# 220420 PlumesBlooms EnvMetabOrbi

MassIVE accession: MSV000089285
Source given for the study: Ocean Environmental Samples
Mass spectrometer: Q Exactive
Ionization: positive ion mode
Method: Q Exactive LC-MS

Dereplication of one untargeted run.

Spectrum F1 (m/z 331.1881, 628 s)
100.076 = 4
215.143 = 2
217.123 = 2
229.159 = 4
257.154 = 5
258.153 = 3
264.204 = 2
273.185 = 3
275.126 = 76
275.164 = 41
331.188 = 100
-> Ion formula C18H28NaO4+; adduct and structure open. Another ion of the same compound would help confirm this.
Fragment ions: 331.188 C18H28NaO4+ (precursor); 275.164 C17H23O3+ (CH5NaO lost); 275.126 C14H20NaO4+ (C4H8 lost); 257.154 C17H21O2+ (CH7NaO2 lost); 229.159 C16H21O+ (C2H7NaO3 lost)

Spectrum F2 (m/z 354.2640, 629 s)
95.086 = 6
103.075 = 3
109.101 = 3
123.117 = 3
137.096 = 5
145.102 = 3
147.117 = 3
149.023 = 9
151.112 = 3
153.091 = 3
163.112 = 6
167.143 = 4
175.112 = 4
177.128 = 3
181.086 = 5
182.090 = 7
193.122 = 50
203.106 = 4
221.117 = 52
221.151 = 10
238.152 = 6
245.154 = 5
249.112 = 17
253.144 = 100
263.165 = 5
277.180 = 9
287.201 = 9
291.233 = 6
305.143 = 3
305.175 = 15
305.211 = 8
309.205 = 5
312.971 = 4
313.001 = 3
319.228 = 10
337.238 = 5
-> Ion C20H36NO4+, likely [M+NH4]+ of C20H32O4; structure open.
Fragment ions: 337.238 C20H33O4+ (NH3 lost); 319.228 C20H31O3+ (H2O + NH3 lost); 305.211 C19H29O3+ (CH7NO lost); 291.233 C19H31O2+ (CH5NO2 lost); 287.201 C19H27O2+ (CH9NO2 lost); 277.180 C17H25O3+ (C3H11NO lost); 253.144 C14H21O4+ (C6H15N lost); 193.122 C12H17O2+ (C8H19NO2 lost); 181.086 C10H13O3+ (C10H23NO lost); 167.143 C11H19O+ (C9H17NO3 lost); 163.112 C11H15O+ (C9H21NO3 lost); 149.023 C8H5O3+; 137.096 C9H13O+; 95.086 C7H11+

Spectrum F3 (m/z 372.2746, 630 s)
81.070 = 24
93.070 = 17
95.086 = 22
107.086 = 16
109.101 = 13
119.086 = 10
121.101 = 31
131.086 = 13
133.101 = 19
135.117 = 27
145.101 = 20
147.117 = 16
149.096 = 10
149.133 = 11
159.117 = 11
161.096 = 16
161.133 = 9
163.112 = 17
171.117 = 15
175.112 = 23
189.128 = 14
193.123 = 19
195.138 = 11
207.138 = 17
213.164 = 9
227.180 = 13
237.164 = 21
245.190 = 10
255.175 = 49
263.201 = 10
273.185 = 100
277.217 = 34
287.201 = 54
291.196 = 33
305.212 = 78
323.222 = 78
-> Ion C20H38NO5+, likely [M+NH4]+ of C20H34O5; structure open.
Fragment ions: 323.222 C19H31O4+ (CH7NO lost); 305.212 C19H29O3+ (CH9NO2 lost); 291.196 C18H27O3+ (C2H11NO2 lost); 287.201 C19H27O2+ (CH11NO3 lost); 277.217 C18H29O2+ (C2H9NO3 lost); 273.185 C18H25O2+ (C2H13NO3 lost); 263.201 C17H27O2+ (C3H11NO3 lost); 255.175 C18H23O+ (C2H15NO4 lost); 245.190 C17H25O+ (C3H13NO4 lost); 227.180 C17H23+ (C3H15NO5 lost); 195.138 C12H19O2+ (C8H19NO3 lost); 193.123 C12H17O2+ (C8H21NO3 lost); 189.128 C13H17O+ (C7H21NO4 lost); 175.112 C12H15O+ (C8H23NO4 lost); 171.117 C13H15+; 163.112 C11H15O+; 161.133 C12H17+; 161.096 C11H13O+; 159.117 C12H15+; 149.133 C11H17+; 149.096 C10H13O+; 147.117 C11H15+; 145.101 C11H13+; 135.117 C10H15+; 133.101 C10H13+; 131.086 C10H11+; 121.101 C9H13+; 119.086 C9H11+; 109.101 C8H13+; 107.086 C8H11+; 95.086 C7H11+; 93.070 C7H9+; 81.070 C6H9+

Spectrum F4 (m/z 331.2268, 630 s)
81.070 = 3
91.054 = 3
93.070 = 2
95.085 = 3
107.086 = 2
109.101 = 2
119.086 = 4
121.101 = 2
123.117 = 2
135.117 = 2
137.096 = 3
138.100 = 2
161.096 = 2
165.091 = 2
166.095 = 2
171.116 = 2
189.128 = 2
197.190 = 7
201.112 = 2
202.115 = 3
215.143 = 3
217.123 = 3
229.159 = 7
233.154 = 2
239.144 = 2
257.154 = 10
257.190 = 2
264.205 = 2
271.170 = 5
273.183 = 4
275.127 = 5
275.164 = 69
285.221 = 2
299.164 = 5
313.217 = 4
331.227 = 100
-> Ion formula C21H31O3+; adduct and structure open.
Fragment ions: 331.227 C21H31O3+ (precursor); 313.217 C21H29O2+ (H2O lost); 275.164 C17H23O3+ (C4H8 lost); 271.170 C18H23O2+ (C3H8O lost); 257.154 C17H21O2+ (C4H10O lost); 229.159 C16H21O+ (C5H10O2 lost); 217.123 C14H17O2+ (C7H14O lost); 197.190 C13H25O+ (C8H6O2 lost); 137.096 C9H13O+ (C12H18O2 lost); 119.086 C9H11+; 95.085 C7H11+; 91.054 C7H7+; 81.070 C6H9+

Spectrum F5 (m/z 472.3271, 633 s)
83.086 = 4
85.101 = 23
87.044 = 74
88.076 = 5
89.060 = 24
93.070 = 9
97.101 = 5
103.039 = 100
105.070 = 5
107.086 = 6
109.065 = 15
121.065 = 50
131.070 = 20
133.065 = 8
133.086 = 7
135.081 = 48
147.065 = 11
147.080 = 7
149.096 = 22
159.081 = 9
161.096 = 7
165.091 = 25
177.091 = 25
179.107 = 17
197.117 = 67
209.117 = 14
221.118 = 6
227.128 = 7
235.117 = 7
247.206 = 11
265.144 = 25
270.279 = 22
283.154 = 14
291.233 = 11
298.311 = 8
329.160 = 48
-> Ion formula C25H46NO7+; adduct and structure open.
Fragment ions: 329.160 C16H25O7+ (C9H21N lost); 298.311 C19H40NO+ (C6H6O6 lost); 291.233 C19H31O2+ (C6H15NO5 lost); 283.154 C15H23O5+ (C10H23NO2 lost); 270.279 C17H36NO+; 247.206 C17H27O+; 235.117 C10H19O6+; 227.128 C12H19O4+; 221.118 C13H17O3+; 209.117 C12H17O3+; 197.117 C11H17O3+; 179.107 C11H15O2+; 177.091 C11H13O2+; 165.091 C10H13O2+; 161.096 C11H13O+; 159.081 C11H11O+; 149.096 C10H13O+; 147.080 C10H11O+; 147.065 C6H11O4+; 135.081 C9H11O+; 133.065 C9H9O+; 131.070 C6H11O3+; 121.065 C8H9O+; 109.065 C7H9O+; 107.086 C8H11+; 105.070 C8H9+; 103.039 C4H7O3+; 97.101 C7H13+; 93.070 C7H9+; 87.044 C4H7O2+; 85.101 C6H13+; 83.086 C6H11+
